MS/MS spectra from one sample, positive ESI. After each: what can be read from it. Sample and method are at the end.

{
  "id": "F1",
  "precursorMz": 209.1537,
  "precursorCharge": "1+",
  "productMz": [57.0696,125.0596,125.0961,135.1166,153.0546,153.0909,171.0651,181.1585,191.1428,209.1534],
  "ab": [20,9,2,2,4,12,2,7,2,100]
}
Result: Ion formula C13H21O2+; adduct and structure open. Elutes at 768 s.
Annotated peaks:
- 209.1534: C13H21O2+ (precursor)
- 191.1428: C13H19O+ (H2O lost)
- 181.1585: C12H21O+ (CO lost)
- 153.0909: C9H13O2+ (C4H8 lost)
- 135.1166: C10H15+ (C3H6O2 lost)
- 125.0961: C8H13O+ (C5H8O lost)
- 125.0596: C7H9O2+ (C6H12 lost)
- 57.0696: C4H9+

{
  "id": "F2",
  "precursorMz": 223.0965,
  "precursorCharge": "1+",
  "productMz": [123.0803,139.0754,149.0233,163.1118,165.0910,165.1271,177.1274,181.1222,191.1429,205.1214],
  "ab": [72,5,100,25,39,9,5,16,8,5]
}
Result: Ion C12H15O4+, likely [M+H]+ of C12H14O4; structure open. Elutes at 744 s.
Annotated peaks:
- 165.0910: C10H13O2+ (C2H2O2 lost)
- 149.0233: C8H5O3+ (C4H10O lost)
- 139.0754: C8H11O2+ (C4H4O2 lost)
- 123.0803: C8H11O+
Possible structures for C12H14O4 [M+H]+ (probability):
- Diethyl phthalate, CCOC(=O)c1ccccc1C(=O)OCC (13%)
- not listed (87%)

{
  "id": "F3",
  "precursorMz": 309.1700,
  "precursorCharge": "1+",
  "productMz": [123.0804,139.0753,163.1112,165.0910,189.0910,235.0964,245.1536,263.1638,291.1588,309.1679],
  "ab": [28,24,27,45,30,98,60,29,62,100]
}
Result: Ion C17H25O5+, likely [M+H]+ of C17H24O5; structure open. Elutes at 780 s.
Annotated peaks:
- 309.1679: C17H25O5+ (precursor)
- 291.1588: C17H23O4+ (H2O lost)
- 263.1638: C16H23O3+ (CH2O2 lost)
- 245.1536: C16H21O2+ (CH2O2 + H2O lost)
- 235.0964: C13H15O4+ (C4H10O lost)
- 189.0910: C12H13O2+
- 165.0910: C10H13O2+
- 163.1112: C11H15O+
- 139.0753: C8H11O2+
- 123.0804: C8H11O+
Possible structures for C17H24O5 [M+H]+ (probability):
- Cytosporin A, CCCCCC1=C(C=O)C2OC(C)(C)C(O)CC23OC3C1=O (10%)
- not listed (90%)

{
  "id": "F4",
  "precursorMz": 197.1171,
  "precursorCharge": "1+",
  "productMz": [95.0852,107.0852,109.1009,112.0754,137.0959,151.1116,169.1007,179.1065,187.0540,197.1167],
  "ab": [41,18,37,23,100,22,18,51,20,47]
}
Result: Ion formula C11H17O3+; adduct and structure open. Elutes at 738 s.
Annotated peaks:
- 197.1167: C11H17O3+ (precursor)
- 179.1065: C11H15O2+ (H2O lost)
- 151.1116: C10H15O+ (CH2O2 lost)
- 137.0959: C9H13O+ (C2H4O2 lost)
- 109.1009: C8H13+ (C3H4O3 lost)
- 107.0852: C8H11+ (C3H6O3 lost)
- 95.0852: C7H11+

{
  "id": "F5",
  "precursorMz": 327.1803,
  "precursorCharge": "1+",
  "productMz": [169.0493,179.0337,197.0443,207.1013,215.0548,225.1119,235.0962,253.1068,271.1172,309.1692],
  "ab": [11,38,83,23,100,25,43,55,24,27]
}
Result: Ion formula C17H27O6+; adduct and structure open. Elutes at 745 s.
Annotated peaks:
- 309.1692: C17H25O5+ (H2O lost)
- 271.1172: C13H19O6+ (C4H8 lost)
- 253.1068: C13H17O5+ (C4H10O lost)
- 225.1119: C12H17O4+
- 215.0548: C9H11O6+
- 207.1013: C12H15O3+
- 197.0443: C9H9O5+
- 179.0337: C9H7O4+
- 169.0493: C8H9O4+

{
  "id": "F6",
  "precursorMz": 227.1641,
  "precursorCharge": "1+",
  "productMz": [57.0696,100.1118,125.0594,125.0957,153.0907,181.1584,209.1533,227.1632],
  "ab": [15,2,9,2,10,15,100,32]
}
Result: Ion formula C13H23O3+; adduct and structure open. Elutes at 767 s.
Annotated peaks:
- 227.1632: C13H23O3+ (precursor)
- 209.1533: C13H21O2+ (H2O lost)
- 181.1584: C12H21O+ (CH2O2 lost)
- 153.0907: C9H13O2+ (C4H10O lost)
- 125.0594: C7H9O2+
- 57.0696: C4H9+

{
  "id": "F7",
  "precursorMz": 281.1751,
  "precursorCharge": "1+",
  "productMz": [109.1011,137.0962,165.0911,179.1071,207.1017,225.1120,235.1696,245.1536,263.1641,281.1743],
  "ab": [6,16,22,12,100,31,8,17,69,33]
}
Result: Ion formula C16H25O4+; adduct and structure open. Elutes at 789 s.
Annotated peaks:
- 281.1743: C16H25O4+ (precursor)
- 263.1641: C16H23O3+ (H2O lost)
- 245.1536: C16H21O2+ (2 H2O lost)
- 235.1696: C15H23O2+ (CH2O2 lost)
- 225.1120: C12H17O4+ (C4H8 lost)
- 207.1017: C12H15O3+ (C4H10O lost)
- 179.1071: C11H15O2+
- 165.0911: C10H13O2+
- 137.0962: C9H13O+
- 109.1011: C8H13+

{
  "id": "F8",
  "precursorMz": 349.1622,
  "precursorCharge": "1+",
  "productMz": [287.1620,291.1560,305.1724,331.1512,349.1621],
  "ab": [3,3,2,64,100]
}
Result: Ion C17H26NaO6+, likely [M+Na]+ of C17H26O6; structure open. Elutes at 773 s.
Annotated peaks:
- 349.1621: C17H26NaO6+ (precursor)
- 331.1512: C17H24NaO5+ (H2O lost)
- 291.1560: C15H24NaO4+ (C2H2O2 lost)
- 287.1620: C16H24NaO3+ (CH2O3 lost)
Possible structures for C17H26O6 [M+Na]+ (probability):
- CC1CCC2C(C)C(CC(=O)O)OC3OC4(C)CCC1C32OO4 (14%)
- CC1C(O)C(CC(=O)O)C(=O)C2(C)C3CC(C)(C)C3C(O)C12O (3%)
- not listed (83%)

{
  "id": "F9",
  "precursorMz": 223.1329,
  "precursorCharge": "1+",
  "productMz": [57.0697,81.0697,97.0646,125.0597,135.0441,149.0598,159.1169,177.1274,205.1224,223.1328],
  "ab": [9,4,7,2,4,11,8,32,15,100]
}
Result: Ion C13H19O3+, likely [M+H]+ of C13H18O3; structure open. Elutes at 758 s.
Annotated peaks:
- 223.1328: C13H19O3+ (precursor)
- 205.1224: C13H17O2+ (H2O lost)
- 177.1274: C12H17O+ (CH2O2 lost)
- 159.1169: C12H15+ (CH2O2 + H2O lost)
- 149.0598: C9H9O2+ (C4H10O lost)
- 135.0441: C8H7O2+ (C5H12O lost)
- 125.0597: C7H9O2+ (C6H10O lost)
- 97.0646: C6H9O+
- 81.0697: C6H9+
- 57.0697: C4H9+

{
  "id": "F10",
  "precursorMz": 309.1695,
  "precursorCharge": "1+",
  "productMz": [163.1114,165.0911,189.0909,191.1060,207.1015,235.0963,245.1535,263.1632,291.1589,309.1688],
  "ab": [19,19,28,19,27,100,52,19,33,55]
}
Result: Ion formula C17H25O5+; adduct and structure open. Elutes at 779 s.
Annotated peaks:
- 309.1688: C17H25O5+ (precursor)
- 291.1589: C17H23O4+ (H2O lost)
- 263.1632: C16H23O3+ (CH2O2 lost)
- 245.1535: C16H21O2+ (CH2O2 + H2O lost)
- 235.0963: C13H15O4+ (C4H10O lost)
- 207.1015: C12H15O3+
- 191.1060: C12H15O2+
- 189.0909: C12H13O2+
- 165.0911: C10H13O2+
- 163.1114: C11H15O+

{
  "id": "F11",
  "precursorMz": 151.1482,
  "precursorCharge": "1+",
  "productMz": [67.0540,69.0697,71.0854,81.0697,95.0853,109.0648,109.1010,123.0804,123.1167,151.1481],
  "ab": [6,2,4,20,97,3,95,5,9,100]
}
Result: Ion formula C11H19+; adduct and structure open. Elutes at 734 s.
Annotated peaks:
- 151.1481: C11H19+ (precursor)
- 123.1167: C9H15+ (C2H4 lost)
- 109.1010: C8H13+ (C3H6 lost)
- 95.0853: C7H11+ (C4H8 lost)
- 81.0697: C6H9+ (C5H10 lost)
- 67.0540: C5H7+ (C6H12 lost)

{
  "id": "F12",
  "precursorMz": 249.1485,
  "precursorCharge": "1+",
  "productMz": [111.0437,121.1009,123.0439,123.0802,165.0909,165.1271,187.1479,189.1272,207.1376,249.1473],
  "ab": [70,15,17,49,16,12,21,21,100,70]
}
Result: Ion formula C15H21O3+; adduct and structure open. Elutes at 767 s.
Annotated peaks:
- 249.1473: C15H21O3+ (precursor)
- 207.1376: C13H19O2+ (C2H2O lost)
- 189.1272: C13H17O+ (C2H4O2 lost)
- 187.1479: C14H19+ (CH2O3 lost)
- 165.1271: C11H17O+ (C4H4O2 lost)
- 165.0909: C10H13O2+ (C5H8O lost)
- 123.0802: C8H11O+
- 123.0439: C7H7O2+
- 121.1009: C9H13+
- 111.0437: C6H7O2+

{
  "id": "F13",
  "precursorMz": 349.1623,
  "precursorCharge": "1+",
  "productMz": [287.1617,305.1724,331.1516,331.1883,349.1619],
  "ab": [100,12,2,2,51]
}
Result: Ion C17H26NaO6+, likely [M+Na]+ of C17H26O6; structure open. Elutes at 781 s.
Annotated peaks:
- 349.1619: C17H26NaO6+ (precursor)
- 305.1724: C16H26NaO4+ (CO2 lost)
- 287.1617: C16H24NaO3+ (CH2O3 lost)

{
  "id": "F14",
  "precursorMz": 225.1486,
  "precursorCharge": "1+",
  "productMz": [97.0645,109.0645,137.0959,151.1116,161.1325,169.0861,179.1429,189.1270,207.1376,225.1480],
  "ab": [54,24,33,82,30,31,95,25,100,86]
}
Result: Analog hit: 5-(6-Methyl-6-hydroxyheptyl)furan-2(5H)-one | CC(C)(O)CCCCCC1C=CC(=O)O1 | [M+H-H2O]+ | delta +30.0106 | +CH2O. That gives C13H21O3+. The formula is firmer than the structure. Elutes at 727 s.
Annotated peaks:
- 225.1480: C13H21O3+ (precursor)
- 207.1376: C13H19O2+ (H2O lost)
- 189.1270: C13H17O+ (2 H2O lost)
- 179.1429: C12H19O+ (CH2O2 lost)
- 169.0861: C9H13O3+ (C4H8 lost)
- 151.1116: C10H15O+ (C3H6O2 lost)
- 137.0959: C9H13O+ (C4H8O2 lost)
- 109.0645: C7H9O+
- 97.0645: C6H9O+

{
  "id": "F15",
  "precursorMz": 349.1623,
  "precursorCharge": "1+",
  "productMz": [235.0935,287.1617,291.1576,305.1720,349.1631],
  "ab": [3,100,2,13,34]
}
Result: Ion C17H26NaO6+, likely [M+Na]+ of C17H26O6; structure open. Elutes at 783 s.
Annotated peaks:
- 349.1631: C17H26NaO6+ (precursor)
- 305.1720: C16H26NaO4+ (CO2 lost)
- 287.1617: C16H24NaO3+ (CH2O3 lost)

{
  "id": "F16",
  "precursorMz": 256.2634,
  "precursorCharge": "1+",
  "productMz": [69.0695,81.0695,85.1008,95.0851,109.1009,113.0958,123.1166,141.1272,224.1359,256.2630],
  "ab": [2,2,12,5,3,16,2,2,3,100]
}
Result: Ion formula C16H34NO+; adduct and structure open. Elutes at 747 s.
Annotated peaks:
- 256.2630: C16H34NO+ (precursor)
- 141.1272: C9H17O+
- 123.1166: C9H15+
- 113.0958: C7H13O+
- 109.1009: C8H13+
- 95.0851: C7H11+
- 85.1008: C6H13+
- 81.0695: C6H9+
- 69.0695: C5H9+

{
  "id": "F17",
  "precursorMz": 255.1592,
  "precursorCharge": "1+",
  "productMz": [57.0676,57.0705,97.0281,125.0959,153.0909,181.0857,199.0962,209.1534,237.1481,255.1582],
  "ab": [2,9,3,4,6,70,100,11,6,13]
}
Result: Ion formula C14H23O4+; adduct and structure open. Elutes at 777 s.
Annotated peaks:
- 255.1582: C14H23O4+ (precursor)
- 237.1481: C14H21O3+ (H2O lost)
- 209.1534: C13H21O2+ (CH2O2 lost)
- 199.0962: C10H15O4+ (C4H8 lost)
- 181.0857: C10H13O3+ (C4H10O lost)
- 153.0909: C9H13O2+
- 125.0959: C8H13O+
- 57.0705: C4H9+

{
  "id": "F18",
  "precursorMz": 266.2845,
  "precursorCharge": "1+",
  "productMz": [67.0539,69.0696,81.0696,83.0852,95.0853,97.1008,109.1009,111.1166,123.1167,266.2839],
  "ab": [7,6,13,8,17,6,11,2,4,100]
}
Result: Ion formula C18H36N+; adduct and structure open. Elutes at 800 s.
Annotated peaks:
- 266.2839: C18H36N+ (precursor)
- 123.1167: C9H15+
- 111.1166: C8H15+
- 109.1009: C8H13+
- 97.1008: C7H13+
- 95.0853: C7H11+
- 83.0852: C6H11+
- 81.0696: C6H9+
- 69.0696: C5H9+
- 67.0539: C5H7+

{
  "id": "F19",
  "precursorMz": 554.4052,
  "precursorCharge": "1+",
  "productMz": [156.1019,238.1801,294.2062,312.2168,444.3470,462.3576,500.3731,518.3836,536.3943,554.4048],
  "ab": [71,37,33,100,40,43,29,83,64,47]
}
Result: Ion formula C31H56NO7+; adduct and structure open. Elutes at 748 s.
Annotated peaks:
- 554.4048: C31H56NO7+ (precursor)
- 536.3943: C31H54NO6+ (H2O lost)
- 518.3836: C31H52NO5+ (2 H2O lost)
- 500.3731: C31H50NO4+ (3 H2O lost)
- 462.3576: C28H48NO4+ (C3H8O3 lost)
- 444.3470: C28H46NO3+
- 312.2168: C17H30NO4+
- 294.2062: C17H28NO3+
- 238.1801: C14H24NO2+
- 156.1019: C8H14NO2+

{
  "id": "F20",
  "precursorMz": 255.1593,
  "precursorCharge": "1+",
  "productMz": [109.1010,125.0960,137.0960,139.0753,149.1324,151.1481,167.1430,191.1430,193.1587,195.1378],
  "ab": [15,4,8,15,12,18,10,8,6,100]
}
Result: Ion formula C14H23O4+; adduct and structure open. Elutes at 800 s.
Annotated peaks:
- 195.1378: C12H19O2+ (C2H4O2 lost)
- 193.1587: C13H21O+ (CH2O3 lost)
- 191.1430: C13H19O+ (CH2O2 + H2O lost)
- 167.1430: C11H19O+ (C3H4O3 lost)
- 151.1481: C11H19+
- 149.1324: C11H17+
- 139.0753: C8H11O2+
- 137.0960: C9H13O+
- 125.0960: C8H13O+
- 109.1010: C8H13+

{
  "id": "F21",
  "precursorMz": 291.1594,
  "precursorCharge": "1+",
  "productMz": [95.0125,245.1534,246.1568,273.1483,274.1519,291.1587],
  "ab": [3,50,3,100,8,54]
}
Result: Ion formula C17H23O4+; adduct and structure open. Elutes at 794 s.
Annotated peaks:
- 291.1587: C17H23O4+ (precursor)
- 273.1483: C17H21O3+ (H2O lost)
- 245.1534: C16H21O2+ (CH2O2 lost)

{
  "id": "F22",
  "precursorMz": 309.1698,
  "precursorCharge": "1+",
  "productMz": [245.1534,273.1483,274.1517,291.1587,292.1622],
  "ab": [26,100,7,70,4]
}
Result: Ion C17H25O5+, likely [M+H]+ of C17H24O5; structure open. Elutes at 793 s.
Annotated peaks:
- 291.1587: C17H23O4+ (H2O lost)
- 273.1483: C17H21O3+ (2 H2O lost)
- 245.1534: C16H21O2+ (CH2O2 + H2O lost)

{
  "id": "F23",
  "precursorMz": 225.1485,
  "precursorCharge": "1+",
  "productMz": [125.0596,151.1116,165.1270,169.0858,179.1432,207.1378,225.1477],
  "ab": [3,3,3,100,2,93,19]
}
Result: Ion C13H21O3+, likely [M+H]+ of C13H20O3; structure open. Elutes at 770 s.
Annotated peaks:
- 225.1477: C13H21O3+ (precursor)
- 207.1378: C13H19O2+ (H2O lost)
- 169.0858: C9H13O3+ (C4H8 lost)

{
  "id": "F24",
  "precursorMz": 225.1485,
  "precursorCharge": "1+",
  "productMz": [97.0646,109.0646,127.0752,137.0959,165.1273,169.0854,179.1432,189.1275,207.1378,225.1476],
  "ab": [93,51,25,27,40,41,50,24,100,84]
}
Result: Ion C13H21O3+, likely [M+H]+ of C13H20O3; structure open. Elutes at 755 s.
Annotated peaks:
- 225.1476: C13H21O3+ (precursor)
- 207.1378: C13H19O2+ (H2O lost)
- 189.1275: C13H17O+ (2 H2O lost)
- 179.1432: C12H19O+ (CH2O2 lost)
- 169.0854: C9H13O3+ (C4H8 lost)
- 165.1273: C11H17O+ (C2H4O2 lost)
- 137.0959: C9H13O+ (C4H8O2 lost)
- 127.0752: C7H11O2+ (C6H10O lost)
- 109.0646: C7H9O+
- 97.0646: C6H9O+

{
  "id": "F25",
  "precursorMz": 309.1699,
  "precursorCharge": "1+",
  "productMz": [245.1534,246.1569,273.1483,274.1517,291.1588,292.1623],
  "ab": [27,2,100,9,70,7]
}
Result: Ion C17H25O5+, likely [M+H]+ of C17H24O5; structure open. Elutes at 794 s.
Annotated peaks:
- 291.1588: C17H23O4+ (H2O lost)
- 273.1483: C17H21O3+ (2 H2O lost)
- 245.1534: C16H21O2+ (CH2O2 + H2O lost)

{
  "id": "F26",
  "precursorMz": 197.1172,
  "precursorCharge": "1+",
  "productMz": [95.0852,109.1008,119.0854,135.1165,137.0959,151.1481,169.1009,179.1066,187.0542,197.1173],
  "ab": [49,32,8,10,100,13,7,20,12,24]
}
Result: Ion formula C11H17O3+; adduct and structure open. Elutes at 775 s.
Annotated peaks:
- 197.1173: C11H17O3+ (precursor)
- 179.1066: C11H15O2+ (H2O lost)
- 137.0959: C9H13O+ (C2H4O2 lost)
- 135.1165: C10H15+ (CH2O3 lost)
- 119.0854: C9H11+ (C2H6O3 lost)
- 109.1008: C8H13+ (C3H4O3 lost)
- 95.0852: C7H11+

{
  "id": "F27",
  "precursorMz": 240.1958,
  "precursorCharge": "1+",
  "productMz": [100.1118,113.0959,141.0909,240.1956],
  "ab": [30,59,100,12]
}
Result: Ion C14H26NO2+, likely [M+H]+ of C14H25NO2; structure open. Elutes at 776 s.
Annotated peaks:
- 240.1956: C14H26NO2+ (precursor)
- 141.0909: C8H13O2+ (C6H13N lost)
- 113.0959: C7H13O+
- 100.1118: C6H14N+

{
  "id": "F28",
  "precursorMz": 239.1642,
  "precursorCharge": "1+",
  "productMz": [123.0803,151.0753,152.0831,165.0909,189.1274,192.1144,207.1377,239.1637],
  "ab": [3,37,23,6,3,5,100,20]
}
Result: Ion formula C14H23O3+; adduct and structure open. Elutes at 764 s.
Annotated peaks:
- 239.1637: C14H23O3+ (precursor)
- 207.1377: C13H19O2+ (CH4O lost)
- 165.0909: C10H13O2+ (C4H10O lost)
- 152.0831: C9H12O2+•
- 151.0753: C9H11O2+ (C5H12O lost)

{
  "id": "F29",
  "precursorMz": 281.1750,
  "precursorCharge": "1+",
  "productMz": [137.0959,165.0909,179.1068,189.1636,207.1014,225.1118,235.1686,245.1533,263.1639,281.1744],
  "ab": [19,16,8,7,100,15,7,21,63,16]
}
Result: Ion formula C16H25O4+; adduct and structure open. Elutes at 788 s.
Annotated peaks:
- 281.1744: C16H25O4+ (precursor)
- 263.1639: C16H23O3+ (H2O lost)
- 245.1533: C16H21O2+ (2 H2O lost)
- 235.1686: C15H23O2+ (CH2O2 lost)
- 225.1118: C12H17O4+ (C4H8 lost)
- 207.1014: C12H15O3+ (C4H10O lost)
- 189.1636: C14H21+ (C2H4O4 lost)
- 179.1068: C11H15O2+
- 165.0909: C10H13O2+
- 137.0959: C9H13O+

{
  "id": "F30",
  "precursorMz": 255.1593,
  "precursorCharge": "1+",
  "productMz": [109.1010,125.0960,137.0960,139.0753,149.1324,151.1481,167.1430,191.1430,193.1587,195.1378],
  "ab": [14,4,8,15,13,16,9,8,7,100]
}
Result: Ion formula C14H23O4+; adduct and structure open. Elutes at 801 s.
Annotated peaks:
- 195.1378: C12H19O2+ (C2H4O2 lost)
- 193.1587: C13H21O+ (CH2O3 lost)
- 191.1430: C13H19O+ (CH2O2 + H2O lost)
- 167.1430: C11H19O+ (C3H4O3 lost)
- 151.1481: C11H19+
- 149.1324: C11H17+
- 139.0753: C8H11O2+
- 137.0960: C9H13O+
- 125.0960: C8H13O+
- 109.1010: C8H13+

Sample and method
MS platform: LTQ Orbitrap Elite
Run type: blank
Dataset: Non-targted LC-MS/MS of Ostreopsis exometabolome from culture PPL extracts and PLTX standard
Keywords: Ostreopsis, DOM, exometabolome
